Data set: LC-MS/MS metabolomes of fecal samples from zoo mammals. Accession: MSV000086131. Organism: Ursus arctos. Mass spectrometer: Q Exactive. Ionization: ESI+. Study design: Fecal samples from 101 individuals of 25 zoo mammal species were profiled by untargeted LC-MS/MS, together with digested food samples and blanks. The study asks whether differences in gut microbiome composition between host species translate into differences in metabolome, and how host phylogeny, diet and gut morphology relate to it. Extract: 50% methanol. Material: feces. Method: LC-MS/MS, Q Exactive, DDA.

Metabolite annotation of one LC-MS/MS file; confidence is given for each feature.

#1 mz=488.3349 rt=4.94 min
(428.3153 1000) <C27H42NO3+ (C2H4O2 lost)>
(271.2052 419) <C19H27O+>
(381.2781 366) <C26H37O2+>
(410.3047 299) <C27H40NO2+ (C2H6O3 lost)>
(488.3364 169) <precursor>
(70.0652 94) <C4H8N+>
(470.3261 84) <C29H44NO4+ (H2O lost)>
(161.1324 60) <C12H17+>
(85.0283 50) <C4H5O2+>
(165.0909 40) <C10H13O2+>
ID: Composition C29H46NO5+; not identified further. Class: Steroids and steroid derivatives.

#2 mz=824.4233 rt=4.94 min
(145.0494 1000) <C6H9O4+>
(85.0284 774) <C4H5O2+>
(127.0389 380) <C6H7O3+>
(163.0600 288) <C6H11O5+>
(97.0283 174) <C5H5O2+>
(91.0389 67) <C3H7O3+>
(149.1325 53) <C11H17+>
(121.1010 53) <C9H13+>
(109.0284 47) <C6H5O2+>
ID: Ion C38H66NO18+, likely [M+NH4]+ of C38H62O18; structure open.
Possible structures for C38H62O18 [M+NH4]+ (probability): CC1CCC(C)(C(=O)OC2OC(CO)C(O)C(O)C2O)C2CCC34CCC(OC5OC(CO)C(O)C(O)C5OC5OC(CO)C(O)C(O)C5O)(CCC3C12C)C4, p=0.15 | CC1CC23CCC4C(C)(C(=O)OC5OC(CO)C(O)C(O)C5O)CCCC4(C)C2CCC1(OC1OC(CO)C(O)C(O)C1OC1OC(CO)C(O)C(O)C1O)C3, p=0.06 | none of these, p=0.79

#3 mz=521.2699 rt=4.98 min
(521.2716 1000) <precursor>
(299.0736 212) <C11H16NaO8+>
(203.0525 180) <C6H12NaO6+>
(503.2591 62)
(300.0821 54)
(359.2198 20) <C20H32NaO4+>
(431.2406 11) <C23H36NaO6+ (C3H6O3 lost)>
(461.2505 10) <C24H38NaO7+ (C2H4O2 lost)>
(485.2524 9)
ID: Ion C26H42NaO9+, likely [M+Na]+ of C26H42O9; structure open.

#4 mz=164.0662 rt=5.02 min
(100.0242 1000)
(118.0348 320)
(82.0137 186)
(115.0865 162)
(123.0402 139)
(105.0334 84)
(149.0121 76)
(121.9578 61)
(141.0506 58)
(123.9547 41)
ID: No confident match or formula.

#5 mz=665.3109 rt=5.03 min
(363.0887 1000) <C12H20NaO11+>
(665.3134 439) <precursor>
(459.1093 235) <C17H24NaO13+>
(365.1065 169)
(461.1245 167)
ID: Ion C32H50NaO13+, likely [M+Na]+ of C32H50O13; structure open.
Possible structures for C32H50O13 [M+Na]+ (probability): Steviolbioside, C=C1CC23CCC4C(C)(C(=O)O)CCCC4(C)C2CCC1(OC1OC(CO)C(O)C(O)C1OC1OC(CO)C(O)C(O)C1O)C3, p=0.11 | none of these, p=0.89

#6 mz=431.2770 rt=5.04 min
(119.0854 1000) <C9H11+>
(121.1011 958) <C9H13+>
(81.0699 812) <C6H9+>
(95.0854 697) <C7H11+>
(109.1010 605) <C8H13+>
(107.0857 522) <C8H11+>
(145.1012 517) <C11H13+>
(159.1169 500) <C12H15+>
(93.0699 486) <C7H9+>
(147.1168 463) <C11H15+>
(149.1327 461) <C11H17+>
(161.1325 384) <C12H17+>
(135.0807 336) <C9H11O+>
(189.1637 319) <C14H21+>
(105.0698 292) <C8H9+>
(187.1475 285) <C14H19+>
(123.1168 263) <C9H15+>
(135.1165 260) <C10H15+>
ID: Composition C26H39O5+; not identified further.

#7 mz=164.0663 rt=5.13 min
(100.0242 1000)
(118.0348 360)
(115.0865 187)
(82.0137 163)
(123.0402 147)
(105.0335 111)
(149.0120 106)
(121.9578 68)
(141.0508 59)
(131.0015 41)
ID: Unknown.

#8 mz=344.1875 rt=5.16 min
(222.1851 1000) <C14H24NO+>
(239.1461 769) <C14H23OS+>
(155.1430 595) <C10H19O+>
(240.1956 444) <C14H26NO2+>
(344.1886 415) <precursor>
(223.1690 265) <C14H23O2+>
(258.1523 197) <C13H24NO2S+ (C4H6O2 lost)>
(280.1720 194) <C16H26NOS+ (CH2O2 + H2O lost)>
(81.0699 169) <C6H9+>
(88.0392 166) <C3H6NO2+>
(95.0856 164) <C7H11+>
(71.0856 152) <C5H11+>
(139.0214 130) <C7H7OS+>
(57.0702 112) <C4H9+>
(85.1011 98) <C6H13+>
(122.0269 87) <C3H8NO2S+>
(137.1325 84) <C10H17+>
(96.0442 76) <C5H6NO+>
ID: Ion C17H30NO4S+, likely [M+H]+ of C17H29NO4S; structure open.

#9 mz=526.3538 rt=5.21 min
(351.3042 1000) <C26H39+>
(472.3240 636) <C29H46NO2S+ (3 H2O lost)>
(122.0269 610) <C3H8NO2S+>
(401.2863 558) <C26H41OS+>
(255.2101 424) <C19H27+>
(490.3348 397) <C29H48NO3S+ (2 H2O lost)>
(283.2416 360) <C21H31+>
(201.1636 354) <C15H21+>
(455.2972 314) <C29H43O2S+ (H9NO3 lost)>
(215.1791 289) <C16H23+>
(383.2763 245) <C26H39S+>
(187.1479 239) <C14H19+>
(95.0855 237) <C7H11+>
(161.1325 235) <C12H17+>
(149.1324 228) <C11H17+>
(175.1481 221) <C13H19+>
(189.1636 204) <C14H21+>
(135.1168 184) <C10H15+>
ID: Composition C29H52NO5S+; not identified further. Class: Steroids and steroid derivatives.

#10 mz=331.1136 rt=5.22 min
(331.1146 1000) <precursor>
(85.0286 175) <C4H5O2+>
(163.0272 89)
(205.1218 67) <C13H17O2+>
(109.1011 54) <C8H13+>
(290.1381 53)
(201.1449 46)
(81.0695 39) <C6H9+>
ID: Ion C16H20NaO6+, likely [M+Na]+ of C16H20O6; structure open. This ion alone may not settle the call.

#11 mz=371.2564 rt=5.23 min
(353.2469 1000) <C24H33O2+ (H2O lost)>
(335.2364 709) <C24H31O+ (2 H2O lost)>
(371.2576 516) <precursor>
(317.2261 214) <C24H29+ (3 H2O lost)>
(227.1429 129)
(197.1323 113) <C15H17+>
(211.1481 97) <C16H19+>
(159.1168 81) <C12H15+>
(311.2014 77)
(209.1323 75)
(253.1584 73) <C18H21O+>
(241.1586 70)
(307.2416 70) <C23H31+ (CH2O2 + H2O lost)>
(243.1740 68) <C17H23O+>
(157.1010 67) <C12H13+>
(225.1638 65) <C17H21+>
(95.0856 65) <C7H11+>
(199.1483 65) <C15H19+>
ID: Level 3: related to the [M+H-H2O]+ ion of Deoxycholic acid, CC(CCC(=O)O)C1CCC2C3CCC4CC(O)CCC4(C)C3CC(O)C12C, with -H4 (-4.0313 Da). Ion formula C24H35O3+. Treat the relationship as a lead only.

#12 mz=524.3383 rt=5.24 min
(349.2886 1000) <C26H37+>
(122.0269 867) <C3H8NO2S+>
(399.2718 656) <C26H39OS+>
(417.2811 513) <C26H41O2S+>
(281.2260 475) <C21H29+>
(488.3183 464) <C29H46NO3S+ (2 H2O lost)>
(470.3082 395) <C29H44NO2S+ (3 H2O lost)>
(367.2982 376) <C26H39O+>
(299.2367 310) <C21H31O+>
(506.3294 296) <C29H48NO4S+ (H2O lost)>
(253.1951 288) <C19H25+>
(213.1635 250) <C16H21+>
(95.0856 235) <C7H11+>
(241.1950 226) <C18H25+>
(149.1325 214) <C11H17+>
(231.1742 207) <C16H23O+>
(381.2607 199) <C26H37S+>
(229.1581 185) <C16H21O+>
ID: Composition C29H50NO5S+; not identified further. Class: Steroids and steroid derivatives.

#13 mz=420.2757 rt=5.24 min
(97.1012 1000) <C7H13+>
(83.0855 850) <C6H11+>
(122.0270 683) <C3H8NO2S+>
(245.2264 632) <C18H29+>
(69.0700 604) <C5H9+>
(111.1169 559) <C8H15+>
(263.2367 521) <C18H31O+>
(95.0855 437) <C7H11+>
(81.0699 425) <C6H9+>
(109.1011 396) <C8H13+>
(57.0702 335) <C4H9+>
(297.2240 297) <C18H33OS+>
(161.1325 290) <C12H17+>
(173.1176 284) <C9H17O3+>
(163.1484 277) <C12H19+>
(175.1475 247) <C13H19+>
(147.1167 246) <C11H15+>
(88.0393 246) <C3H6NO2+>
ID: Ion C21H42NO5S+, likely [M+H]+ of C21H41NO5S; structure open.

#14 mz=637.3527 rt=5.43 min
(637.3546 1000) <precursor>
(347.0935 174) <C12H20NaO10+>
(491.2967 157) <C26H44NaO7+>
(331.1018 13) <C14H19O9+>
(349.1102 12) <C12H22NaO10+>
(357.6866 10)
(95.9801 9)
(409.0018 8)
(212.1507 8)
(236.8857 7)
(106.9749 7)
(86.0601 7)
ID: Ion C32H54NaO11+, likely [M+Na]+ of C32H54O11; structure open. This ion alone may not settle the call.

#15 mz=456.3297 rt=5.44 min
(85.0284 1000) <C4H5O2+>
(456.3312 735) <precursor>
(277.2159 562) <C18H29O2+>
(121.1012 402) <C9H13+>
(60.0810 352) <C3H10N+>
(135.1166 274) <C10H15+>
(379.2487 141) <C22H35O5+ (C3H11NO lost)>
(144.1017 127) <C7H14NO2+>
(149.1326 127) <C11H17+>
(107.0855 120) <C8H11+>
(259.2044 117)
(81.0699 106) <C6H9+>
(95.0853 104) <C7H11+>
(361.2372 97) <C22H33O4+ (C3H13NO2 lost)>
(147.1167 78) <C11H15+>
(93.0697 67) <C7H9+>
(151.1115 66) <C10H15O+>
(109.1011 61) <C8H13+>
ID: acylcarnitine; CAR 18:2;O2; C25H45NO6; [M+H]+.

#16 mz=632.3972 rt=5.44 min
(85.0284 1000) <C4H5O2+>
(71.0492 651) <C4H7O+>
(129.0546 375) <C6H9O3+>
(109.1010 328) <C8H13+>
(149.1324 286) <C11H17+>
(121.1012 284) <C9H13+>
(107.0854 281) <C8H11+>
(95.0856 275) <C7H11+>
(161.1323 263) <C12H17+>
(81.0699 253) <C6H9+>
(163.1480 229) <C12H19+>
(215.1792 199) <C16H23+>
(119.0855 198) <C9H11+>
(135.1166 179) <C10H15+>
(147.1169 176) <C11H15+>
(159.1170 149) <C12H15+>
(93.0699 148) <C7H9+>
(123.1173 147) <C9H15+>
ID: Ion C32H58NO11+, likely [M+NH4]+ of C32H54O11; structure open. Class: Prenol lipids.
Possible structures for C32H54O11 [M+NH4]+ (probability): C=CC(C)(CCC=C(C)CCC=C(C)CCC=C(C)COC1OC(C)C(O)C(O)C1O)OC1OC(CO)C(O)C(O)C1O (in silico), p=0.09 | C=CC(C)(CCC=C(C)CCC=C(C)CCC=C(C)COC1OC(CO)C(O)C(O)C1O)OC1OC(C)C(O)C(O)C1O (in silico), p=0.04 | C=CC(C)(CCC=C(C)CCC=C(C)CCC=C(C)CO)OC1OC(CO)C(OC2OC(C)C(O)C(O)C2O)C(O)C1O, p=0.04 | none of these, p=0.83

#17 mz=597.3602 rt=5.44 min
(85.0284 1000) <C4H5O2+>
(71.0493 576) <C4H7O+>
(121.1011 338) <C9H13+>
(271.2413 276) <C20H31+>
(129.0546 263) <C6H9O3+>
(109.1014 261) <C8H13+>
(149.1323 255) <C11H17+>
(161.1326 252) <C12H17+>
(95.0854 211) <C7H11+>
(135.1170 197) <C10H15+>
(107.0855 191) <C8H11+>
(81.0701 172) <C6H9+>
(201.1629 167) <C15H21+>
(187.1478 165) <C14H19+>
(119.0857 156) <C9H11+>
(159.1163 147) <C12H15+>
(215.1788 89) <C16H23+>
(213.1626 89)
ID: Composition C32H53O10+; not identified further.

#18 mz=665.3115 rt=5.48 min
(665.3142 1000) <precursor>
(459.1091 571) <C17H24NaO13+>
(363.0895 462) <C12H20NaO11+>
(461.1266 288) <C17H26NaO13+>
(365.1043 151) <C12H22NaO11+>
(546.3430 40)
(310.9273 36)
(263.1106 35) <C9H20NaO7+>
(293.2164 34)
(147.8462 32)
(63.0025 29)
ID: Ion C32H50NaO13+, likely [M+Na]+ of C32H50O13; structure open.

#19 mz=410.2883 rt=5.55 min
(410.2900 1000) <precursor>
(189.1637 660) <C14H21+>
(109.1012 544) <C8H13+>
(60.0810 322) <C3H10N+>
(133.1010 279) <C10H13+>
(85.0283 266) <C4H5O2+>
(119.0857 253) <C9H11+>
(99.0804 218) <C6H11O+>
(67.0543 212) <C5H7+>
(71.0855 135) <C5H11+>
(207.1736 133) <C14H23O+>
(123.1170 127) <C9H15+>
(95.0856 123) <C7H11+>
(121.1011 120) <C9H13+>
(84.0806 113) <C5H10N+>
(107.0855 109) <C8H11+>
(81.0699 105) <C6H9+>
(144.1019 94) <C7H14NO2+>
ID: Lipid: CAR 16:3;O (C23H39NO5, [M+H]+). The places of the oxygens and of any double bond are not determined.

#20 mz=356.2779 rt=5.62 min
(85.0284 1000) <C4H5O2+>
(356.2789 292) <precursor>
(97.1012 175) <C7H13+>
(60.0810 158) <C3H10N+>
(297.2057 127) <C17H29O4+ (C3H9N lost)>
(83.0855 95) <C6H11+>
(177.1637 84) <C13H21+>
(195.1744 72) <C13H23O+>
(111.1167 50) <C8H15+>
(144.1019 41) <C7H14NO2+>
ID: CAR 13:1, C20H37NO4, [M+H]+; acylcarnitine by its class-specific fragments.

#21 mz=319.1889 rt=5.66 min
(165.0909 1000) <C10H13O2+>
(203.1063 237) <C13H15O2+>
(283.1689 225) <C19H23O2+ (2 H2O lost)>
(301.1794 154) <C19H25O3+ (H2O lost)>
(149.0960 115) <C10H13O+>
(177.0910 111) <C11H13O2+>
(189.0907 97) <C12H13O2+>
(125.0960 62) <C8H13O+>
(273.1480 61) <C17H21O3+ (C2H6O lost)>
(255.1739 54) <C18H23O+ (CH2O2 + H2O lost)>
(97.1010 53) <C7H13+>
(273.1842 49) <C18H25O2+ (CH2O2 lost)>
(191.1062 49) <C12H15O2+>
(205.1219 42) <C13H17O2+>
(93.0697 41) <C7H9+>
ID: Composition C19H27O4+; not identified further.

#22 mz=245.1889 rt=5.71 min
(107.0854 1000) <C8H11+>
(227.1791 690) <C17H23+ (H2O lost)>
(151.1116 552) <C10H15O+ (C7H10 lost)>
(95.0854 503) <C7H11+>
(133.1011 344) <C10H13+>
(131.0854 295) <C10H11+>
(145.1009 192) <C11H13+>
(245.1892 144) <precursor>
(81.0698 122) <C6H9+>
(135.1166 121) <C10H15+>
(105.0698 107) <C8H9+>
(186.0086 100)
(93.0698 93) <C7H9+>
(171.1172 92) <C13H15+ (C4H10O lost)>
(180.9842 80)
(199.1477 70) <C15H19+ (C2H6O lost)>
(204.0189 64)
(79.0543 61) <C6H7+>
ID: Composition C17H25O+; not identified further.
Possible structures for C17H24O [M+H]+ (probability): C=C1C2C3CCC(C3)C2C(O)C2C3CCC(C3)C12, p=0.07 | hexacyclo[6.6.1.13,6.110,13.02,7.09,14]heptadecan-4-ol, OC1CC2CC1C1C3CC(C4C5CCC(C5)C34)C21, p=0.05 | OC1CCC2C(=CCC3C4CC=CC4CCC23)C1, p=0.03 | none of these, p=0.85

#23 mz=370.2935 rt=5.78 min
(85.0284 1000) <C4H5O2+>
(370.2947 439) <precursor>
(171.0651 384) <C8H11O4+>
(209.1897 265) <C14H25O+>
(60.0810 256) <C3H10N+>
(111.1168 129) <C8H15+>
(97.1012 122) <C7H13+>
(69.0699 120) <C5H9+>
(167.1794 112) <C12H23+>
(191.1792 109) <C14H23+>
(111.0804 90) <C7H11O+>
(83.0855 61) <C6H11+>
(311.2210 59) <C18H31O4+ (C3H9N lost)>
(144.1018 56) <C7H14NO2+>
ID: Level 3: CAR 14:1 | C21H39NO4 | [M+H]+.

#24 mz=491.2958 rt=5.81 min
(203.0525 1000) <C6H12NaO6+>
(201.0369 930) <C6H10NaO6+>
(491.2964 658) <precursor>
(377.1990 194)
(313.2507 63) <C20H34NaO+>
(311.2347 54) <C20H32NaO+>
ID: Ion C26H44NaO7+, likely [M+Na]+ of C26H44O7; structure open. Class: Prenol lipids.

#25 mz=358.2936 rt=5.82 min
(85.0283 1000) <C4H5O2+>
(358.2945 234) <precursor>
(60.0810 121) <C3H10N+>
(299.2211 111) <C17H31O4+ (C3H9N lost)>
(197.1898 80) <C13H25O+>
ID: Lipid: CAR 13:0 (C20H39NO4, [M+H]+).

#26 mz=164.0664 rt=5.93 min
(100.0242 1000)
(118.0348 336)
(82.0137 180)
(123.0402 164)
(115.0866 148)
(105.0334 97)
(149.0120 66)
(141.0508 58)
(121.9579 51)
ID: Not annotated.

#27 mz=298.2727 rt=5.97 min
(95.0855 1000) <C7H11+>
(81.0698 927) <C6H9+>
(109.1011 751) <C8H13+>
(69.0700 477) <C5H9+>
(234.0396 474)
(83.0854 454) <C6H11+>
(97.1011 444) <C7H13+>
(67.0544 434) <C5H7+>
(123.1168 413) <C9H15+>
(201.0717 299)
(279.2318 282)
(121.1011 278) <C9H13+>
(147.1166 268) <C11H15+>
(161.1324 249) <C12H17+>
(135.1167 245) <C10H15+>
(107.0856 218) <C8H11+>
(133.1009 212) <C10H13+>
(261.2210 211)
ID: Composition C18H36NO2+; not identified further.

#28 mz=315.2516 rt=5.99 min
(95.0855 1000) <C7H11+>
(81.0699 915) <C6H9+>
(279.2316 689) <C18H31O2+ (2 H2O lost)>
(109.1012 661) <C8H13+>
(261.2208 463) <C18H29O+ (3 H2O lost)>
(67.0543 373) <C5H7+>
(123.1168 356) <C9H15+>
(121.1014 337) <C9H13+>
(161.1326 277) <C12H17+>
(135.1169 257) <C10H15+>
(69.0700 229) <C5H9+>
(83.0855 202) <C6H11+>
(107.0856 198) <C8H11+>
(243.2101 195) <C18H27+ (H8O4 lost)>
(147.1169 187) <C11H15+>
(137.1323 182) <C10H17+>
(149.1324 173) <C11H17+>
(133.1011 156) <C10H13+>
ID: Ion C18H35O4+, likely [M+H]+ of C18H34O4; structure open.
Possible structures for C18H34O4 [M+H]+ (probability): 18-hydroxy-(9,10)-epoxy-octadecanoate, O=C(O)CCCCCCCC1OC1CCCCCCCCO, p=0.10 | none of these, p=0.90

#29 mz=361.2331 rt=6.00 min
(361.2343 1000) <precursor>
(139.0365 678) <C5H8NaO3+>
(343.2238 147) <C20H32NaO3+ (H2O lost)>
(245.1874 87) <C15H26NaO+>
ID: Ion C20H34NaO4+, likely [M+Na]+ of C20H34O4; structure open.
